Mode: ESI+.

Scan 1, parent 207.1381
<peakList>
<p moz="67.0551" relInt="32" ann="C5H7+ (loss of C8H12O2)"/>
<p moz="85.0654" relInt="11" ann="C5H9O+ (loss of C8H10O)"/>
<p moz="91.0548" relInt="9" ann="C7H7+ (loss of C6H12O2)"/>
<p moz="93.0705" relInt="12" ann="C7H9+ (loss of C6H10O2)"/>
<p moz="95.0861" relInt="100" ann="C7H11+ (loss of C6H8O2)"/>
<p moz="105.0703" relInt="14" ann="C8H9+ (loss of C5H10O2)"/>
<p moz="107.0860" relInt="16" ann="C8H11+ (loss of C5H8O2)"/>
<p moz="113.0603" relInt="6" ann="C6H9O2+ (loss of C7H10)"/>
<p moz="119.0858" relInt="23" ann="C9H11+ (loss of C4H8O2)"/>
<p moz="121.1013" relInt="12" ann="C9H13+ (loss of C4H6O2)"/>
<p moz="123.0807" relInt="49" ann="C8H11O+ (loss of C5H8O)"/>
<p moz="147.0806" relInt="6" ann="C10H11O+ (loss of C3H8O)"/>
<p moz="147.1168" relInt="11" ann="C11H15+ (loss of C2H4O2)"/>
<p moz="149.0961" relInt="39" ann="C10H13O+ (loss of C3H6O)"/>
<p moz="161.1325" relInt="14" ann="C12H17+ (loss of CH2O2)"/>
<p moz="165.1274" relInt="9" ann="C11H17O+ (loss of C2H2O)"/>
<p moz="189.1272" relInt="19" ann="C13H17O+ (loss of H2O)"/>
<p moz="207.1380" relInt="27" ann="C13H19O2+ precursor"/>
</peakList>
Ion formula C13H19O2+; adduct and structure open. Estimated probability 1.00. Collision energy 27.5.
Structure candidates for C13H18O2 [M+H]+, most likely first: 4-Oxo-b-ionone, CC(=O)C=CC1=C(C)C(=O)CCC1(C)C (0.08); 3,5,5-trimethyl-4-[(E)-3-oxobut-1-enyl]cyclohex-2-en-1-one, CC(=O)C=CC1C(C)=CC(=O)CC1(C)C (0.05); other (0.87)

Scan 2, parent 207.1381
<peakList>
<p moz="81.0706" relInt="4" ann="C6H9+ (loss of C7H10O2)"/>
<p moz="91.0548" relInt="6" ann="C7H7+ (loss of C6H12O2)"/>
<p moz="93.0706" relInt="7" ann="C7H9+ (loss of C6H10O2)"/>
<p moz="95.0862" relInt="9" ann="C7H11+ (loss of C6H8O2)"/>
<p moz="105.0704" relInt="11" ann="C8H9+ (loss of C5H10O2)"/>
<p moz="107.0860" relInt="8" ann="C8H11+ (loss of C5H8O2)"/>
<p moz="109.0652" relInt="4" ann="C7H9O+ (loss of C6H10O)"/>
<p moz="119.0492" relInt="4"/>
<p moz="119.0857" relInt="8" ann="C9H11+ (loss of C4H8O2)"/>
<p moz="121.1015" relInt="8" ann="C9H13+ (loss of C4H6O2)"/>
<p moz="123.0806" relInt="12" ann="C8H11O+ (loss of C5H8O)"/>
<p moz="147.1168" relInt="5" ann="C11H15+ (loss of C2H4O2)"/>
<p moz="149.0962" relInt="100" ann="C10H13O+ (loss of C3H6O)"/>
<p moz="161.1323" relInt="6" ann="C12H17+ (loss of CH2O2)"/>
<p moz="165.1274" relInt="6" ann="C11H17O+ (loss of C2H2O)"/>
<p moz="171.1168" relInt="7" ann="C13H15+ (loss of 2 H2O)"/>
<p moz="189.1275" relInt="23" ann="C13H17O+ (loss of H2O)"/>
<p moz="207.1380" relInt="56" ann="C13H19O2+ precursor"/>
</peakList>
Ion formula C13H19O2+; adduct and structure open. Estimated probability 1.00. Collision energy 27.5.

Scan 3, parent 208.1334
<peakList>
<p moz="70.0659" relInt="1"/>
<p moz="71.0498" relInt="1"/>
<p moz="93.0704" relInt="1"/>
<p moz="106.0654" relInt="1"/>
<p moz="107.0734" relInt="5" ann="C7H9N+•"/>
<p moz="110.0968" relInt="2" ann="C7H12N+ (loss of C5H6O2)"/>
<p moz="120.0810" relInt="2" ann="C8H10N+ (loss of C4H8O2)"/>
<p moz="134.0965" relInt="13" ann="C9H12N+ (loss of C3H6O2)"/>
<p moz="135.1043" relInt="21" ann="C9H13N+•"/>
<p moz="148.1118" relInt="1"/>
<p moz="162.1277" relInt="4" ann="C11H16N+ (loss of CH2O2)"/>
<p moz="180.1383" relInt="7" ann="C11H18NO+ (loss of CO)"/>
<p moz="190.1223" relInt="1"/>
<p moz="208.1332" relInt="100" ann="C12H18NO2+ precursor"/>
</peakList>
Ion formula C12H18NO2+; adduct and structure open. Estimated probability 0.99. Collision energy 27.5.

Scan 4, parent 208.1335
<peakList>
<p moz="71.0499" relInt="6" ann="C4H7O+ (loss of C8H11NO)"/>
<p moz="110.0968" relInt="13" ann="C7H12N+ (loss of C5H6O2)"/>
<p moz="111.0807" relInt="2" ann="C7H11O+ (loss of C5H7NO)"/>
<p moz="135.1041" relInt="1"/>
<p moz="180.1383" relInt="35" ann="C11H18NO+ (loss of CO)"/>
<p moz="208.1332" relInt="100" ann="C12H18NO2+ precursor"/>
</peakList>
Ion formula C12H18NO2+; adduct and structure open. Estimated probability 0.95. Collision energy 27.5.

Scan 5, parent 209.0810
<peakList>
<p moz="69.0904" relInt="4"/>
<p moz="89.0393" relInt="3"/>
<p moz="91.0549" relInt="6" ann="C7H7+ (loss of C4H6O4)"/>
<p moz="93.0704" relInt="3"/>
<p moz="95.0497" relInt="2"/>
<p moz="103.0547" relInt="10" ann="C8H7+ (loss of C3H6O4)"/>
<p moz="107.0495" relInt="5" ann="C7H7O+ (loss of C4H6O3)"/>
<p moz="117.0339" relInt="4"/>
<p moz="119.0493" relInt="4" ann="C8H7O+ (loss of C3H6O3)"/>
<p moz="121.0651" relInt="14" ann="C8H9O+ (loss of C3H4O3)"/>
<p moz="131.0493" relInt="19" ann="C9H7O+ (loss of C2H6O3)"/>
<p moz="134.0363" relInt="5"/>
<p moz="145.0285" relInt="4"/>
<p moz="147.0445" relInt="4"/>
<p moz="149.0599" relInt="20" ann="C9H9O2+ (loss of C2H4O2)"/>
<p moz="159.0443" relInt="14" ann="C10H7O2+ (loss of CH6O2)"/>
<p moz="177.0547" relInt="100" ann="C10H9O3+ (loss of CH4O)"/>
<p moz="209.0811" relInt="6" ann="C11H13O4+ precursor"/>
</peakList>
Ion formula C11H13O4+; adduct and structure open. Estimated probability 1.00. Collision energy 27.5.

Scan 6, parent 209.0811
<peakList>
<p moz="75.0448" relInt="11" ann="C3H7O2+ (loss of C8H6O2)"/>
<p moz="78.0472" relInt="11" ann="C6H6+•"/>
<p moz="91.0548" relInt="45" ann="C7H7+ (loss of C4H6O4)"/>
<p moz="93.0341" relInt="29" ann="C6H5O+ (loss of C5H8O3)"/>
<p moz="93.0705" relInt="17" ann="C7H9+ (loss of C4H4O4)"/>
<p moz="95.0497" relInt="22" ann="C6H7O+ (loss of C5H6O3)"/>
<p moz="97.0653" relInt="11" ann="C6H9O+ (loss of C5H4O3)"/>
<p moz="103.0546" relInt="17" ann="C8H7+ (loss of C3H6O4)"/>
<p moz="106.0418" relInt="93" ann="C7H6O+•"/>
<p moz="121.0651" relInt="85" ann="C8H9O+ (loss of C3H4O3)"/>
<p moz="125.0600" relInt="24" ann="C7H9O2+ (loss of C4H4O2)"/>
<p moz="134.0365" relInt="13" ann="C8H6O2+•"/>
<p moz="137.0598" relInt="13" ann="C8H9O2+ (loss of C3H4O2)"/>
<p moz="149.0598" relInt="100" ann="C9H9O2+ (loss of C2H4O2)"/>
<p moz="153.0912" relInt="21" ann="C9H13O2+ (loss of C2O2)"/>
<p moz="177.0547" relInt="50" ann="C10H9O3+ (loss of CH4O)"/>
<p moz="181.0860" relInt="24" ann="C10H13O3+ (loss of CO)"/>
<p moz="209.0807" relInt="18" ann="C11H13O4+ precursor"/>
</peakList>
Ion formula C11H13O4+; adduct and structure open. Estimated probability 1.00. Collision energy 27.5.

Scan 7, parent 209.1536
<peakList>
<p moz="55.0551" relInt="9" ann="C4H7+ (loss of C9H14O2)"/>
<p moz="67.0551" relInt="9" ann="C5H7+ (loss of C8H14O2)"/>
<p moz="69.0343" relInt="18" ann="C4H5O+ (loss of C9H16O)"/>
<p moz="81.0706" relInt="9" ann="C6H9+ (loss of C7H12O2)"/>
<p moz="83.0498" relInt="19" ann="C5H7O+ (loss of C8H14O)"/>
<p moz="95.0496" relInt="11" ann="C6H7O+ (loss of C7H14O)"/>
<p moz="107.0859" relInt="24" ann="C8H11+ (loss of C5H10O2)"/>
<p moz="109.0652" relInt="12" ann="C7H9O+ (loss of C6H12O)"/>
<p moz="111.0807" relInt="8" ann="C7H11O+ (loss of C6H10O)"/>
<p moz="121.1015" relInt="10" ann="C9H13+ (loss of C4H8O2)"/>
<p moz="125.0963" relInt="49" ann="C8H13O+ (loss of C5H8O)"/>
<p moz="135.0807" relInt="14" ann="C9H11O+ (loss of C4H10O)"/>
<p moz="149.0602" relInt="8"/>
<p moz="153.0911" relInt="15" ann="C9H13O2+ (loss of C4H8)"/>
<p moz="165.1275" relInt="18" ann="C11H17O+ (loss of C2H4O)"/>
<p moz="173.1326" relInt="18" ann="C13H17+ (loss of 2 H2O)"/>
<p moz="191.1431" relInt="81" ann="C13H19O+ (loss of H2O)"/>
<p moz="209.1537" relInt="100" ann="C13H21O2+ precursor"/>
</peakList>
Ion formula C13H21O2+; adduct and structure open. Estimated probability 1.00. Collision energy 27.5.

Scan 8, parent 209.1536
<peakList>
<p moz="55.0551" relInt="88" ann="C4H7+ (loss of C9H14O2)"/>
<p moz="81.0706" relInt="25" ann="C6H9+ (loss of C7H12O2)"/>
<p moz="83.0498" relInt="100" ann="C5H7O+ (loss of C8H14O)"/>
<p moz="83.0862" relInt="54" ann="C6H11+ (loss of C7H10O2)"/>
<p moz="95.0497" relInt="19" ann="C6H7O+ (loss of C7H14O)"/>
<p moz="97.0653" relInt="23" ann="C6H9O+ (loss of C7H12O)"/>
<p moz="107.0859" relInt="38" ann="C8H11+ (loss of C5H10O2)"/>
<p moz="109.0651" relInt="41" ann="C7H9O+ (loss of C6H12O)"/>
<p moz="109.1015" relInt="38" ann="C8H13+ (loss of C5H8O2)"/>
<p moz="121.1014" relInt="24" ann="C9H13+ (loss of C4H8O2)"/>
<p moz="125.0963" relInt="50" ann="C8H13O+ (loss of C5H8O)"/>
<p moz="133.1012" relInt="23" ann="C10H13+ (loss of C3H8O2)"/>
<p moz="149.0962" relInt="31" ann="C10H13O+ (loss of C3H8O)"/>
<p moz="151.1117" relInt="70" ann="C10H15O+ (loss of C3H6O)"/>
<p moz="153.0910" relInt="18" ann="C9H13O2+ (loss of C4H8)"/>
<p moz="167.1431" relInt="98" ann="C11H19O+ (loss of C2H2O)"/>
<p moz="191.1429" relInt="21" ann="C13H19O+ (loss of H2O)"/>
<p moz="209.1535" relInt="67" ann="C13H21O2+ precursor"/>
</peakList>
Ion formula C13H21O2+; adduct and structure open. Estimated probability 1.00. Collision energy 27.5.

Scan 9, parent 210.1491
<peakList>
<p moz="67.0551" relInt="1" ann="C5H7+ (loss of C7H13NO2)"/>
<p moz="70.0659" relInt="4" ann="C4H8N+ (loss of C8H12O2)"/>
<p moz="71.0499" relInt="2" ann="C4H7O+ (loss of C8H13NO)"/>
<p moz="84.0815" relInt="2" ann="C5H10N+ (loss of C7H10O2)"/>
<p moz="93.0705" relInt="1" ann="C7H9+ (loss of C5H11NO2)"/>
<p moz="95.0861" relInt="4" ann="C7H11+ (loss of C5H9NO2)"/>
<p moz="111.0808" relInt="1" ann="C7H11O+ (loss of C5H9NO)"/>
<p moz="112.1124" relInt="1" ann="C7H14N+ (loss of C5H6O2)"/>
<p moz="122.0966" relInt="1" ann="C8H12N+ (loss of C4H8O2)"/>
<p moz="136.1121" relInt="1" ann="C9H14N+ (loss of C3H6O2)"/>
<p moz="137.1198" relInt="1"/>
<p moz="150.0546" relInt="1"/>
<p moz="210.1489" relInt="100" ann="C12H20NO2+ precursor"/>
</peakList>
Ion formula C12H20NO2+; adduct and structure open. Estimated probability 0.93. Collision energy 27.5.

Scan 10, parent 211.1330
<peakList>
<p moz="55.0551" relInt="40" ann="C4H7+ (loss of C8H12O3)"/>
<p moz="67.0551" relInt="28" ann="C5H7+ (loss of C7H12O3)"/>
<p moz="79.0549" relInt="33" ann="C6H7+ (loss of C6H12O3)"/>
<p moz="81.0342" relInt="100" ann="C5H5O+ (loss of C7H14O2)"/>
<p moz="81.0706" relInt="34" ann="C6H9+ (loss of C6H10O3)"/>
<p moz="83.0499" relInt="48" ann="C5H7O+ (loss of C7H12O2)"/>
<p moz="83.0862" relInt="37" ann="C6H11+ (loss of C6H8O3)"/>
<p moz="91.0548" relInt="35" ann="C7H7+ (loss of C5H12O3)"/>
<p moz="93.0705" relInt="18" ann="C7H9+ (loss of C5H10O3)"/>
<p moz="95.0498" relInt="32" ann="C6H7O+ (loss of C6H12O2)"/>
<p moz="105.0704" relInt="21" ann="C8H9+ (loss of C4H10O3)"/>
<p moz="111.0810" relInt="15" ann="C7H11O+ (loss of C5H8O2)"/>
<p moz="119.0859" relInt="17" ann="C9H11+ (loss of C3H8O3)"/>
<p moz="147.1169" relInt="17" ann="C11H15+ (loss of CH2O2 + H2O)"/>
<p moz="157.1011" relInt="18" ann="C12H13+ (loss of 3 H2O)"/>
<p moz="175.1118" relInt="19" ann="C12H15O+ (loss of 2 H2O)"/>
<p moz="193.1224" relInt="47" ann="C12H17O2+ (loss of H2O)"/>
<p moz="211.1328" relInt="26" ann="C12H19O3+ precursor"/>
</peakList>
Ion formula C12H19O3+; adduct and structure open. Estimated probability 1.00. Collision energy 27.5.
Structure candidates for C12H18O3 [M+H]+, most likely first: 2-furan-octanoic acid, O=C(O)CCCCCCCc1ccco1 (0.47); other (0.53)

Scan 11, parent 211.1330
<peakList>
<p moz="55.0551" relInt="38" ann="C4H7+ (loss of C8H12O3)"/>
<p moz="67.0550" relInt="27" ann="C5H7+ (loss of C7H12O3)"/>
<p moz="79.0549" relInt="29" ann="C6H7+ (loss of C6H12O3)"/>
<p moz="81.0342" relInt="100" ann="C5H5O+ (loss of C7H14O2)"/>
<p moz="81.0705" relInt="39" ann="C6H9+ (loss of C6H10O3)"/>
<p moz="83.0498" relInt="49" ann="C5H7O+ (loss of C7H12O2)"/>
<p moz="83.0862" relInt="35" ann="C6H11+ (loss of C6H8O3)"/>
<p moz="91.0548" relInt="48" ann="C7H7+ (loss of C5H12O3)"/>
<p moz="93.0704" relInt="19" ann="C7H9+ (loss of C5H10O3)"/>
<p moz="95.0497" relInt="37" ann="C6H7O+ (loss of C6H12O2)"/>
<p moz="105.0702" relInt="22" ann="C8H9+ (loss of C4H10O3)"/>
<p moz="111.0808" relInt="16" ann="C7H11O+ (loss of C5H8O2)"/>
<p moz="119.0858" relInt="21" ann="C9H11+ (loss of C3H8O3)"/>
<p moz="133.1013" relInt="16" ann="C10H13+ (loss of C2H6O3)"/>
<p moz="157.1012" relInt="16" ann="C12H13+ (loss of 3 H2O)"/>
<p moz="175.1119" relInt="20" ann="C12H15O+ (loss of 2 H2O)"/>
<p moz="193.1224" relInt="49" ann="C12H17O2+ (loss of H2O)"/>
<p moz="211.1329" relInt="26" ann="C12H19O3+ precursor"/>
</peakList>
Ion formula C12H19O3+; adduct and structure open. Estimated probability 1.00. Collision energy 27.5.
Structure candidates for C12H18O3 [M+H]+, most likely first: 2-furan-octanoic acid, O=C(O)CCCCCCCc1ccco1 (0.47); other (0.53)

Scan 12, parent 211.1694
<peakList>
<p moz="55.0551" relInt="19" ann="C4H7+ (loss of C9H16O2)"/>
<p moz="67.0550" relInt="20" ann="C5H7+ (loss of C8H16O2)"/>
<p moz="81.0706" relInt="19" ann="C6H9+ (loss of C7H14O2)"/>
<p moz="83.0862" relInt="30" ann="C6H11+ (loss of C7H12O2)"/>
<p moz="93.0705" relInt="19" ann="C7H9+ (loss of C6H14O2)"/>
<p moz="95.0497" relInt="80" ann="C6H7O+ (loss of C7H16O)"/>
<p moz="95.0861" relInt="41" ann="C7H11+ (loss of C6H12O2)"/>
<p moz="99.0810" relInt="100" ann="C6H11O+ (loss of C7H12O)"/>
<p moz="107.0860" relInt="22" ann="C8H11+ (loss of C5H12O2)"/>
<p moz="109.1016" relInt="48" ann="C8H13+ (loss of C5H10O2)"/>
<p moz="133.1013" relInt="14" ann="C10H13+ (loss of C3H10O2)"/>
<p moz="135.1169" relInt="37" ann="C10H15+ (loss of C3H8O2)"/>
<p moz="137.0961" relInt="40" ann="C9H13O+ (loss of C4H10O)"/>
<p moz="153.1274" relInt="14" ann="C10H17O+ (loss of C3H6O)"/>
<p moz="155.1067" relInt="47" ann="C9H15O2+ (loss of C4H8)"/>
<p moz="175.1483" relInt="14" ann="C13H19+ (loss of 2 H2O)"/>
<p moz="193.1590" relInt="19" ann="C13H21O+ (loss of H2O)"/>
<p moz="211.1694" relInt="61" ann="C13H23O2+ precursor"/>
</peakList>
Ion formula C13H23O2+; adduct and structure open. Estimated probability 0.99. Collision energy 27.5.

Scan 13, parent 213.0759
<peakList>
<p moz="79.0549" relInt="23" ann="C6H7+ (loss of C4H6O5)"/>
<p moz="81.0706" relInt="4"/>
<p moz="91.0548" relInt="4"/>
<p moz="95.0497" relInt="28" ann="C6H7O+ (loss of C4H6O4)"/>
<p moz="97.0288" relInt="5" ann="C5H5O2+ (loss of C5H8O3)"/>
<p moz="103.0547" relInt="5" ann="C8H7+ (loss of C2H6O5)"/>
<p moz="107.0496" relInt="100" ann="C7H7O+ (loss of C3H6O4)"/>
<p moz="109.0288" relInt="11" ann="C6H5O2+ (loss of C4H8O3)"/>
<p moz="121.0652" relInt="7" ann="C8H9O+ (loss of C2H4O4)"/>
<p moz="123.0443" relInt="8" ann="C7H7O2+ (loss of C3H6O3)"/>
<p moz="125.0236" relInt="11" ann="C6H5O3+ (loss of C4H8O2)"/>
<p moz="131.0493" relInt="4"/>
<p moz="133.0286" relInt="9" ann="C8H5O2+ (loss of C2H8O3)"/>
<p moz="149.0599" relInt="10" ann="C9H9O2+ (loss of CH2O2 + H2O)"/>
<p moz="151.0391" relInt="64" ann="C8H7O3+ (loss of C2H6O2)"/>
<p moz="153.0546" relInt="8" ann="C8H9O3+ (loss of C2H4O2)"/>
<p moz="177.0546" relInt="8" ann="C10H9O3+ (loss of 2 H2O)"/>
<p moz="195.0650" relInt="5" ann="C10H11O4+ (loss of H2O)"/>
</peakList>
Ion formula C10H13O5+; adduct and structure open. Estimated probability 1.00. Collision energy 27.5.

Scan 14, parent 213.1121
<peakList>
<p moz="53.0394" relInt="2"/>
<p moz="79.0551" relInt="2"/>
<p moz="83.0498" relInt="67" ann="C5H7O+ (loss of C6H10O3)"/>
<p moz="107.0860" relInt="5" ann="C8H11+ (loss of C3H6O4)"/>
<p moz="111.0445" relInt="2"/>
<p moz="111.0808" relInt="4"/>
<p moz="135.0806" relInt="2"/>
<p moz="139.0389" relInt="100" ann="C7H7O3+ (loss of C4H10O)"/>
<p moz="139.0751" relInt="6" ann="C8H11O2+ (loss of C3H6O2)"/>
<p moz="139.1118" relInt="6" ann="C9H15O+ (loss of C2H2O3)"/>
<p moz="163.0754" relInt="8" ann="C10H11O2+ (loss of CH6O2)"/>
<p moz="167.1065" relInt="5" ann="C10H15O2+ (loss of CH2O2)"/>
<p moz="169.0856" relInt="3"/>
<p moz="195.1015" relInt="22" ann="C11H15O3+ (loss of H2O)"/>
<p moz="213.1118" relInt="18" ann="C11H17O4+ precursor"/>
</peakList>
Likely formula C11H16O4 ([M+H]+, ion C11H17O4+). Estimated probability 0.93. Collision energy 27.5.
Structure candidates for C11H16O4 [M+H]+, most likely first: Germicidin O, Cc1c(C(C)C(C)O)oc(=O)c(C)c1O (0.22); Germicidin N, CCc1c(O)cc(C(C)C(C)O)oc1=O (0.17); other (0.61)

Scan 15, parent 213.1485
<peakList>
<p moz="55.0551" relInt="17" ann="C4H7+ (loss of C8H14O3)"/>
<p moz="57.0343" relInt="9" ann="C3H5O+ (loss of C9H16O2)"/>
<p moz="67.0550" relInt="69" ann="C5H7+ (loss of C7H14O3)"/>
<p moz="69.0707" relInt="24" ann="C5H9+ (loss of C7H12O3)"/>
<p moz="79.0549" relInt="37" ann="C6H7+ (loss of C6H14O3)"/>
<p moz="81.0706" relInt="100" ann="C6H9+ (loss of C6H12O3)"/>
<p moz="83.0863" relInt="15" ann="C6H11+ (loss of C6H10O3)"/>
<p moz="91.0548" relInt="22" ann="C7H7+ (loss of C5H14O3)"/>
<p moz="93.0704" relInt="56" ann="C7H9+ (loss of C5H12O3)"/>
<p moz="95.0861" relInt="25" ann="C7H11+ (loss of C5H10O3)"/>
<p moz="97.0654" relInt="10" ann="C6H9O+ (loss of C6H12O2)"/>
<p moz="107.0860" relInt="25" ann="C8H11+ (loss of C4H10O3)"/>
<p moz="117.0703" relInt="11" ann="C9H9+ (loss of C3H12O3)"/>
<p moz="121.1015" relInt="12" ann="C9H13+ (loss of C3H8O3)"/>
<p moz="133.1014" relInt="15" ann="C10H13+ (loss of C2H8O3)"/>
<p moz="135.1168" relInt="14" ann="C10H15+ (loss of C2H6O3)"/>
<p moz="149.1326" relInt="33" ann="C11H17+ (loss of CH2O2 + H2O)"/>
<p moz="159.1167" relInt="14" ann="C12H15+ (loss of 3 H2O)"/>
</peakList>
Ion formula C12H21O3+; adduct and structure open. Estimated probability 1.00. Collision energy 27.5.
Structure candidates for C12H22O4 [M+H-H2O]+, most likely first: Dodecanedioic acid, O=C(O)CCCCCCCCCCC(=O)O (0.13); other (0.87)

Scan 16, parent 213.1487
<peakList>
<p moz="55.0551" relInt="19" ann="C4H7+ (loss of C8H14O3)"/>
<p moz="67.0551" relInt="80" ann="C5H7+ (loss of C7H14O3)"/>
<p moz="69.0707" relInt="29" ann="C5H9+ (loss of C7H12O3)"/>
<p moz="79.0549" relInt="36" ann="C6H7+ (loss of C6H14O3)"/>
<p moz="81.0706" relInt="100" ann="C6H9+ (loss of C6H12O3)"/>
<p moz="83.0863" relInt="21" ann="C6H11+ (loss of C6H10O3)"/>
<p moz="91.0548" relInt="20" ann="C7H7+ (loss of C5H14O3)"/>
<p moz="93.0705" relInt="60" ann="C7H9+ (loss of C5H12O3)"/>
<p moz="95.0861" relInt="24" ann="C7H11+ (loss of C5H10O3)"/>
<p moz="97.0653" relInt="17" ann="C6H9O+ (loss of C6H12O2)"/>
<p moz="107.0860" relInt="29" ann="C8H11+ (loss of C4H10O3)"/>
<p moz="121.1014" relInt="17" ann="C9H13+ (loss of C3H8O3)"/>
<p moz="131.0855" relInt="11" ann="C10H11+ (loss of C2H10O3)"/>
<p moz="133.1013" relInt="19" ann="C10H13+ (loss of C2H8O3)"/>
<p moz="135.1169" relInt="18" ann="C10H15+ (loss of C2H6O3)"/>
<p moz="149.1326" relInt="39" ann="C11H17+ (loss of CH2O2 + H2O)"/>
<p moz="159.1169" relInt="22" ann="C12H15+ (loss of 3 H2O)"/>
<p moz="195.1376" relInt="11" ann="C12H19O2+ (loss of H2O)"/>
</peakList>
Ion formula C12H21O3+; adduct and structure open. Estimated probability 1.00. Collision energy 27.5.
Structure candidates for C12H22O4 [M+H-H2O]+, most likely first: Dodecanedioic acid, O=C(O)CCCCCCCCCCC(=O)O (0.13); other (0.87)

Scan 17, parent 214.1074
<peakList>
<p moz="56.9655" relInt="2"/>
<p moz="68.0503" relInt="14" ann="C4H6N+ (loss of C6H10O4)"/>
<p moz="69.0707" relInt="31" ann="C5H9+ (loss of C5H7NO4)"/>
<p moz="82.0294" relInt="4" ann="C4H4NO+ (loss of C6H12O3)"/>
<p moz="84.0450" relInt="13" ann="C4H6NO+ (loss of C6H10O3)"/>
<p moz="100.0397" relInt="5" ann="C4H6NO2+ (loss of C6H10O2)"/>
<p moz="101.0239" relInt="6" ann="C4H5O3+ (loss of C6H11NO)"/>
<p moz="112.0398" relInt="6" ann="C5H6NO2+ (loss of C5H10O2)"/>
<p moz="128.0344" relInt="35" ann="C5H6NO3+ (loss of C5H10O)"/>
<p moz="129.0184" relInt="2" ann="C5H5O4+ (loss of C5H11N)"/>
<p moz="132.9583" relInt="2"/>
<p moz="140.0342" relInt="44" ann="C6H6NO3+ (loss of C4H10O)"/>
<p moz="146.0447" relInt="11" ann="C5H8NO4+ (loss of C5H8)"/>
<p moz="150.9688" relInt="4"/>
<p moz="158.0448" relInt="57" ann="C6H8NO4+ (loss of C4H8)"/>
<p moz="168.1018" relInt="9" ann="C9H14NO2+ (loss of CH2O2)"/>
<p moz="196.0970" relInt="4" ann="C10H14NO3+ (loss of H2O)"/>
<p moz="214.1073" relInt="100" ann="C10H16NO4+ precursor"/>
</peakList>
Likely formula C10H15NO4 ([M+H]+, ion C10H16NO4+). Estimated probability 0.72. Collision energy 27.5.

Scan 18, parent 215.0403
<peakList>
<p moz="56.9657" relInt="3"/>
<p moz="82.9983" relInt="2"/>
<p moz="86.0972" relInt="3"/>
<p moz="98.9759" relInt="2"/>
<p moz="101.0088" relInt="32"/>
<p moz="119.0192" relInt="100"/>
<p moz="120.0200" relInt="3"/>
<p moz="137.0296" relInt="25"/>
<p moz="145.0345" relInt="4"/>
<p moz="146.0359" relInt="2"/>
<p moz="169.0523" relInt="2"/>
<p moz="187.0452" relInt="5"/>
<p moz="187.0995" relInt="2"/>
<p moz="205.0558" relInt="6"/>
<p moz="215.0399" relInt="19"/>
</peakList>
Not annotated. Collision energy 27.5.

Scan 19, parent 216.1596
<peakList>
<p moz="86.0971" relInt="100" ann="C5H12N+ (loss of C6H10O3)"/>
<p moz="128.1072" relInt="53" ann="C7H14NO+ from *CN(CCCC)C(C)=O"/>
<p moz="170.1176" relInt="63" ann="C9H16NO2+ (loss of C2H6O)"/>
<p moz="174.1490" relInt="7" ann="C9H20NO2+ (loss of C2H2O)"/>
<p moz="216.1600" relInt="2" ann="C11H22NO3+ precursor"/>
</peakList>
[M+H]+ of Ethyl 3-(N-butylacetamido)propionate (C11H21NO3); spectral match. CCCCN(CCC(=O)OCC)C(C)=O. Class: Organic acids and derivatives > Carboxylic acids and derivatives. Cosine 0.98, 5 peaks. Collision energy 27.5.

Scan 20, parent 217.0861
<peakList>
<p moz="55.0543" relInt="3"/>
<p moz="83.0498" relInt="5" ann="C5H7O+ (loss of C8H6O2)"/>
<p moz="111.0445" relInt="8" ann="C6H7O2+ (loss of C7H6O)"/>
<p moz="128.0622" relInt="3"/>
<p moz="129.0700" relInt="3"/>
<p moz="155.0703" relInt="10"/>
<p moz="156.0572" relInt="2"/>
<p moz="173.0809" relInt="7"/>
<p moz="174.0676" relInt="11" ann="C11H10O2+•"/>
<p moz="189.0910" relInt="100" ann="C12H13O2+ (loss of CO)"/>
<p moz="217.0863" relInt="43" ann="C13H13O3+ precursor"/>
</peakList>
Ion formula C13H13O3+; adduct and structure open. Estimated probability 0.99. Collision energy 27.5.

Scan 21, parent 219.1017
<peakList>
<p moz="91.0548" relInt="6" ann="C7H7+ (loss of C6H8O3)"/>
<p moz="115.0545" relInt="6" ann="C9H7+ (loss of C4H8O3)"/>
<p moz="128.0622" relInt="7"/>
<p moz="129.0700" relInt="27" ann="C10H9+ (loss of C3H6O3)"/>
<p moz="131.0857" relInt="28" ann="C10H11+ (loss of C3H4O3)"/>
<p moz="141.0698" relInt="25" ann="C11H9+ (loss of C2H6O3)"/>
<p moz="157.0648" relInt="15" ann="C11H9O+ (loss of C2H6O2)"/>
<p moz="158.0727" relInt="15" ann="C11H10O+•"/>
<p moz="159.0805" relInt="22" ann="C11H11O+ (loss of C2H4O2)"/>
<p moz="169.0645" relInt="10" ann="C12H9O+ (loss of CH6O2)"/>
<p moz="170.0726" relInt="7"/>
<p moz="174.0676" relInt="60" ann="C11H10O2+•"/>
<p moz="175.0752" relInt="8" ann="C11H11O2+ (loss of C2H4O)"/>
<p moz="186.0676" relInt="13" ann="C12H10O2+•"/>
<p moz="189.0910" relInt="73" ann="C12H13O2+ (loss of CH2O)"/>
<p moz="191.1064" relInt="6" ann="C12H15O2+ (loss of CO)"/>
<p moz="201.0909" relInt="31" ann="C13H13O2+ (loss of H2O)"/>
<p moz="219.1015" relInt="100" ann="C13H15O3+ precursor"/>
</peakList>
Ion formula C13H15O3+; adduct and structure open. Estimated probability 1.00. Collision energy 27.5.

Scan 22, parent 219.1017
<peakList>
<p moz="91.0548" relInt="8" ann="C7H7+ (loss of C6H8O3)"/>
<p moz="115.0543" relInt="6" ann="C9H7+ (loss of C4H8O3)"/>
<p moz="129.0701" relInt="32" ann="C10H9+ (loss of C3H6O3)"/>
<p moz="131.0491" relInt="5" ann="C9H7O+ (loss of C4H8O2)"/>
<p moz="131.0857" relInt="27" ann="C10H11+ (loss of C3H4O3)"/>
<p moz="141.0699" relInt="27" ann="C11H9+ (loss of C2H6O3)"/>
<p moz="145.0649" relInt="5" ann="C10H9O+ (loss of C3H6O2)"/>
<p moz="157.0648" relInt="15" ann="C11H9O+ (loss of C2H6O2)"/>
<p moz="158.0728" relInt="15" ann="C11H10O+•"/>
<p moz="159.0805" relInt="22" ann="C11H11O+ (loss of C2H4O2)"/>
<p moz="169.0647" relInt="12" ann="C12H9O+ (loss of CH6O2)"/>
<p moz="174.0676" relInt="59" ann="C11H10O2+•"/>
<p moz="175.0755" relInt="9" ann="C11H11O2+ (loss of C2H4O)"/>
<p moz="186.0676" relInt="16" ann="C12H10O2+•"/>
<p moz="189.0910" relInt="79" ann="C12H13O2+ (loss of CH2O)"/>
<p moz="191.1070" relInt="7" ann="C12H15O2+ (loss of CO)"/>
<p moz="201.0910" relInt="30" ann="C13H13O2+ (loss of H2O)"/>
<p moz="219.1016" relInt="100" ann="C13H15O3+ precursor"/>
</peakList>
Ion formula C13H15O3+; adduct and structure open. Estimated probability 1.00. Collision energy 27.5.

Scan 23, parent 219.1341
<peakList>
<p moz="60.0452" relInt="100" ann="C2H6NO+ (loss of C7H13NO3)"/>
<p moz="74.0243" relInt="2"/>
<p moz="86.0970" relInt="67" ann="C5H12N+ (loss of C4H7NO4)"/>
<p moz="87.0559" relInt="4" ann="C3H7N2O+ (loss of C6H12O3)"/>
<p moz="98.9758" relInt="6"/>
<p moz="116.9864" relInt="3"/>
<p moz="128.1072" relInt="3" ann="C7H14NO+ (loss of C2H5NO3)"/>
<p moz="132.1020" relInt="53" ann="C6H14NO2+ (loss of C3H5NO2)"/>
<p moz="173.1286" relInt="30" ann="C8H17N2O2+ (loss of CH2O2)"/>
<p moz="201.1236" relInt="6" ann="C9H17N2O3+ (loss of H2O)"/>
<p moz="219.1338" relInt="13" ann="C9H19N2O4+ precursor"/>
</peakList>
[M+H]+ of Serylleucine (C9H18N2O4); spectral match. CC(C)CC(NC(=O)C(N)CO)C(=O)O Stereochemistry is not determined. Compound class: Carboxylic acids and derivatives. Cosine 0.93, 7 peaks. Collision energy 27.5.

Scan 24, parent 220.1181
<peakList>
<p moz="57.0708" relInt="7" ann="C4H9+ (loss of C5H9NO5)"/>
<p moz="59.0501" relInt="5" ann="C3H7O+ (loss of C6H11NO4)"/>
<p moz="67.0550" relInt="5" ann="C5H7+ (loss of C4H11NO5)"/>
<p moz="69.0707" relInt="6" ann="C5H9+ (loss of C4H9NO5)"/>
<p moz="70.0294" relInt="6" ann="C3H4NO+ (loss of C6H14O4)"/>
<p moz="72.0452" relInt="15" ann="C3H6NO+ (loss of C6H12O4)"/>
<p moz="85.0655" relInt="11" ann="C5H9O+ (loss of C4H9NO4)"/>
<p moz="90.0556" relInt="100" ann="C3H8NO2+ (loss of C6H10O3)"/>
<p moz="95.0497" relInt="6" ann="C6H7O+ (loss of C3H11NO4)"/>
<p moz="98.0242" relInt="17" ann="C4H4NO2+ (loss of C5H14O3)"/>
<p moz="103.0759" relInt="8" ann="C5H11O2+ from *C(O)C(C)(C)CO"/>
<p moz="116.0346" relInt="12" ann="C4H6NO3+ from *C(=O)NCCC(=O)O"/>
<p moz="124.0760" relInt="15" ann="C7H10NO+ (loss of C2H8O4)"/>
<p moz="142.0864" relInt="8" ann="C7H12NO2+ (loss of C2H6O3)"/>
<p moz="174.1123" relInt="4" ann="C8H16NO3+ (loss of CH2O2)"/>
<p moz="184.0970" relInt="21" ann="C9H14NO3+ (loss of 2 H2O)"/>
<p moz="202.1074" relInt="31" ann="C9H16NO4+ (loss of H2O)"/>
<p moz="220.1179" relInt="40" ann="C9H18NO5+ precursor"/>
</peakList>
[M+H]+, C9H17NO5, CC(C)(CO)C(O)C(=O)NCCC(=O)O, pantothenic acid [level 2] Stereochemistry is not determined. Class: Organooxygen compounds. Collision energy 27.5.

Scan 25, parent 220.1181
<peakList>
<p moz="57.0708" relInt="6" ann="C4H9+ (loss of C5H9NO5)"/>
<p moz="59.0501" relInt="4" ann="C3H7O+ (loss of C6H11NO4)"/>
<p moz="67.0552" relInt="6" ann="C5H7+ (loss of C4H11NO5)"/>
<p moz="69.0707" relInt="6" ann="C5H9+ (loss of C4H9NO5)"/>
<p moz="70.0295" relInt="7" ann="C3H4NO+ (loss of C6H14O4)"/>
<p moz="72.0452" relInt="16" ann="C3H6NO+ (loss of C6H12O4)"/>
<p moz="73.0292" relInt="4" ann="C3H5O2+ (loss of C6H13NO3)"/>
<p moz="85.0655" relInt="10" ann="C5H9O+ (loss of C4H9NO4)"/>
<p moz="90.0556" relInt="100" ann="C3H8NO2+ (loss of C6H10O3)"/>
<p moz="95.0496" relInt="7" ann="C6H7O+ (loss of C3H11NO4)"/>
<p moz="98.0242" relInt="17" ann="C4H4NO2+ (loss of C5H14O3)"/>
<p moz="103.0757" relInt="8" ann="C5H11O2+ from *C(O)C(C)(C)CO"/>
<p moz="116.0345" relInt="15" ann="C4H6NO3+ from *C(=O)NCCC(=O)O"/>
<p moz="124.0759" relInt="17" ann="C7H10NO+ (loss of C2H8O4)"/>
<p moz="142.0863" relInt="8" ann="C7H12NO2+ (loss of C2H6O3)"/>
<p moz="184.0970" relInt="22" ann="C9H14NO3+ (loss of 2 H2O)"/>
<p moz="202.1075" relInt="31" ann="C9H16NO4+ (loss of H2O)"/>
<p moz="220.1179" relInt="38" ann="C9H18NO5+ precursor"/>
</peakList>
pantothenic acid, C9H17NO5, [M+H]+, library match (level 2). SMILES CC(C)(CO)C(O)C(=O)NCCC(=O)O. (Organic oxygen compounds > Organooxygen compounds). Collision energy 27.5.

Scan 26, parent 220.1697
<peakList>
<p moz="118.0654" relInt="8" ann="C8H8N+ (loss of C6H14O)"/>
<p moz="132.0808" relInt="2" ann="C9H10N+ (loss of C5H12O)"/>
<p moz="133.0888" relInt="1"/>
<p moz="146.0962" relInt="2" ann="C10H12N+ (loss of C4H10O)"/>
<p moz="160.1118" relInt="1"/>
<p moz="162.0914" relInt="5" ann="C10H12NO+ (loss of C4H10)"/>
<p moz="176.1078" relInt="3" ann="C11H14NO+ (loss of C3H8)"/>
<p moz="176.1434" relInt="26" ann="C12H18N+ (loss of C2H4O)"/>
<p moz="177.1149" relInt="1"/>
<p moz="190.1227" relInt="3" ann="C12H16NO+ (loss of C2H6)"/>
<p moz="202.1590" relInt="1"/>
<p moz="220.1696" relInt="100" ann="C14H22NO+ precursor"/>
</peakList>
Likely formula C14H21NO ([M+H]+, ion C14H22NO+). Estimated probability 0.98. Collision energy 27.5.
Structure candidates for C14H21NO [M+H]+, most likely first: 4-(4-butylphenyl)morpholine, CCCCc1ccc(N2CCOCC2)cc1 (0.14); 4-[4-(2-methylpropyl)phenyl]morpholine, CC(C)Cc1ccc(N2CCOCC2)cc1 (0.05); 4-[3-(2-methylpropyl)phenyl]morpholine, CC(C)Cc1cccc(N2CCOCC2)c1 (0.04); other (0.77)

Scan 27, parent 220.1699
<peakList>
<p moz="118.0655" relInt="8" ann="C8H8N+ (loss of C6H14O)"/>
<p moz="132.0809" relInt="2" ann="C9H10N+ (loss of C5H12O)"/>
<p moz="133.0889" relInt="1"/>
<p moz="134.0965" relInt="1"/>
<p moz="146.0965" relInt="2" ann="C10H12N+ (loss of C4H10O)"/>
<p moz="162.0915" relInt="5" ann="C10H12NO+ (loss of C4H10)"/>
<p moz="176.1079" relInt="3" ann="C11H14NO+ (loss of C3H8)"/>
<p moz="176.1435" relInt="23" ann="C12H18N+ (loss of C2H4O)"/>
<p moz="177.1147" relInt="1"/>
<p moz="190.1226" relInt="3" ann="C12H16NO+ (loss of C2H6)"/>
<p moz="202.1587" relInt="1"/>
<p moz="220.1697" relInt="100" ann="C14H22NO+ precursor"/>
</peakList>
Likely formula C14H21NO ([M+H]+, ion C14H22NO+). Estimated probability 0.98. Collision energy 27.5.
Structure candidates for C14H21NO [M+H]+, most likely first: 4-(4-butylphenyl)morpholine, CCCCc1ccc(N2CCOCC2)cc1 (0.14); 4-[4-(2-methylpropyl)phenyl]morpholine, CC(C)Cc1ccc(N2CCOCC2)cc1 (0.05); 4-[3-(2-methylpropyl)phenyl]morpholine, CC(C)Cc1cccc(N2CCOCC2)c1 (0.04); other (0.77)

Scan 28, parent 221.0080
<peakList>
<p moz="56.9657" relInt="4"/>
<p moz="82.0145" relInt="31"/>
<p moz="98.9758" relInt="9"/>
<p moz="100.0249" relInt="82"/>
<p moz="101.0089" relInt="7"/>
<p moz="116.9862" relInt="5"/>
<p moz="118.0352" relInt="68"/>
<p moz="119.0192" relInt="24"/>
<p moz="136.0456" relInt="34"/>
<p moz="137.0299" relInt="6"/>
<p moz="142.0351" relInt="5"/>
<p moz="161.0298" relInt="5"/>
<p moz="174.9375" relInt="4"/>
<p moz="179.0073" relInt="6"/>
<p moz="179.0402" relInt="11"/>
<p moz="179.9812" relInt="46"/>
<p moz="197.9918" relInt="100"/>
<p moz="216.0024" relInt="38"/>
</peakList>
Unknown. Collision energy 27.5.

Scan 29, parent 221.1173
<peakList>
<p moz="85.0654" relInt="2"/>
<p moz="91.0548" relInt="7" ann="C7H7+ (loss of C6H10O3)"/>
<p moz="93.0703" relInt="5"/>
<p moz="107.0496" relInt="18" ann="C7H7O+ (loss of C6H10O2)"/>
<p moz="119.0495" relInt="10" ann="C8H7O+ (loss of C5H10O2)"/>
<p moz="121.0651" relInt="15" ann="C8H9O+ (loss of C5H8O2)"/>
<p moz="145.0649" relInt="8" ann="C10H9O+ (loss of C3H8O2)"/>
<p moz="149.0598" relInt="100" ann="C9H9O2+ (loss of C4H8O)"/>
<p moz="159.0806" relInt="7" ann="C11H11O+ (loss of C2H6O2)"/>
<p moz="161.0596" relInt="4" ann="C10H9O2+ (loss of C3H8O)"/>
<p moz="161.0962" relInt="14" ann="C11H13O+ (loss of C2H4O2)"/>
<p moz="179.1067" relInt="2"/>
<p moz="203.1069" relInt="10" ann="C13H15O2+ (loss of H2O)"/>
<p moz="221.1172" relInt="100" ann="C13H17O3+ precursor"/>
</peakList>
Level 3: related to the [M+H]+ ion of 1-[3-hydroxy-2-(2-hydroxypropan-2-yl)-2,3-dihydro-1-benzofuran-5-yl]ethanone, CC(=O)c1ccc2c(c1)C(O)C(C(C)(C)O)O2, with -O (-15.9949 Da). So [M+H]+ of C13H16O3. The formula is firmer than the structure. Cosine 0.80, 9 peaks. Collision energy 27.5.

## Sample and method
Source given for the study: Stemona japonica
Instrument: Q Exactive
Data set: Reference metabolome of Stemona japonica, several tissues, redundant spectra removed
